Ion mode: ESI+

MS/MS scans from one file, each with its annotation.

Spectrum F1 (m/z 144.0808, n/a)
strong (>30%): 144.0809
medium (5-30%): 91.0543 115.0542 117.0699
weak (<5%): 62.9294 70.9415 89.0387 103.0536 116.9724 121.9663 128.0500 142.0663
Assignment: Fragment formulas: 117.0699 C9H9+, 115.0542 C9H7+, 91.0543 C7H7+. The ion is C10H10N+. (p = 1.00)

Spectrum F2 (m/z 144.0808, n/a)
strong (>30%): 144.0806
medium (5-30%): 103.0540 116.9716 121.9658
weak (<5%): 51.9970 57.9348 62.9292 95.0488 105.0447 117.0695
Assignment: The ion is C10H10N+. (p = 0.98)

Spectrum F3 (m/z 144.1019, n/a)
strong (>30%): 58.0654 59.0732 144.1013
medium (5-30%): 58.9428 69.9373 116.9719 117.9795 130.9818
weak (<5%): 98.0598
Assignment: The ion is C7H14NO2+. (p = 0.99).
Chance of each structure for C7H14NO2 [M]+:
  4-(trimethylammonio)but-2-enoate, C[N+](C)(C)CC=CC(=O)O, p=5%
  trimethyl-(2-oxooxolan-3-yl)azanium, C[N+](C)(C)C1CCOC1=O, p=3%
  trimethyl(2-methylprop-2-enoyloxy)azanium, C=C(C)C(=O)O[N+](C)(C)C, p=3%
  something else, p=89%

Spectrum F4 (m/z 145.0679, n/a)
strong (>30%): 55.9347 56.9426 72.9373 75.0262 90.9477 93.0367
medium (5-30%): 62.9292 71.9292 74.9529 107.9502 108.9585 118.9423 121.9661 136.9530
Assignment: Unknown.

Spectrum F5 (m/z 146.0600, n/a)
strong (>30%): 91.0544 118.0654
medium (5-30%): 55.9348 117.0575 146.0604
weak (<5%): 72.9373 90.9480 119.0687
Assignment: Main product ions: 118.0654 C8H8N+, 91.0544 C7H7+. The ion is C9H8NO+. (p = 1.00)

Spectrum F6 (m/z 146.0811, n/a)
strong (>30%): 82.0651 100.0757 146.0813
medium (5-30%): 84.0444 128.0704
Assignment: Assigned ions: 100.0757 C5H10NO+, 82.0651 C5H8N+. Ion C6H12NO3+, likely [M+H]+ of C6H11NO3; structure open. (p = 0.99).
Chance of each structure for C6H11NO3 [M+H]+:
  CN1CC(O)CC1C(=O)O, p=30%
  O=C(O)C1CCC(O)CN1, p=9%
  something else, p=61%

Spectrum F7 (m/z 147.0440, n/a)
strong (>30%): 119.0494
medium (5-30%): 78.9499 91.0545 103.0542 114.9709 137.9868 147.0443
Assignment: Fragment formulas: 119.0494 C8H7O+, 91.0545 C7H7+. The ion is C9H7O2+. (p = 1.00)

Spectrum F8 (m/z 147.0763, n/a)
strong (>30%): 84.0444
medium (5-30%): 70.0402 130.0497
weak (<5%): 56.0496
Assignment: Assigned ions: 130.0497 C5H8NO3+, 84.0444 C4H6NO+, 56.0496 C3H6N+. C5H10N2O3, seen as [M+H]+; assigned to Glutamine, NC(=O)CCC(N)C(=O)O. (p = 0.92).
Chance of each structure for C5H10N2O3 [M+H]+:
  Glutamine, NC(=O)CCC(N)C(=O)O, p=92%
  something else, p=8%

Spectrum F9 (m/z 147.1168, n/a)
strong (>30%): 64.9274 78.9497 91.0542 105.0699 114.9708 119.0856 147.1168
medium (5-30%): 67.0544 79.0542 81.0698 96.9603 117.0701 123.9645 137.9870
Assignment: The ion is C11H15+. (p = 0.91)

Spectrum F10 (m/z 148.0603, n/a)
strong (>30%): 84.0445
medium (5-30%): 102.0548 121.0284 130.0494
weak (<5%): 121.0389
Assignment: Peaks explained: 130.0494 C5H8NO3+, 102.0548 C4H8NO2+, 84.0445 C4H6NO+. C5H9NO4, seen as [M+H]+; assigned to glutamic acid, NC(CCC(=O)O)C(=O)O. Class: Carboxylic acids and derivatives. (p = 0.92).
Chance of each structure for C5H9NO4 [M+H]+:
  glutamic acid, NC(CCC(=O)O)C(=O)O, p=92%
  something else, p=8%

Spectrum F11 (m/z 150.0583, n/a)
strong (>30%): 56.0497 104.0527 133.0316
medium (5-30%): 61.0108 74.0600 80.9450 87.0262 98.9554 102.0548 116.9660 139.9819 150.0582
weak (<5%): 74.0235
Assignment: Level 2: Methionine | C5H11NO2S | [M+H]+ | CSCCC(N)C(=O)O

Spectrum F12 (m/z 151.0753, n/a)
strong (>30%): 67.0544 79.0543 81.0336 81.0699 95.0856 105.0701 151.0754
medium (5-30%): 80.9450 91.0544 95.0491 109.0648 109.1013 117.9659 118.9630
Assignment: Main product ions: 95.0856 C7H11+, 81.0336 C5H5O+. The ion is C9H11O2+. (p = 1.00)
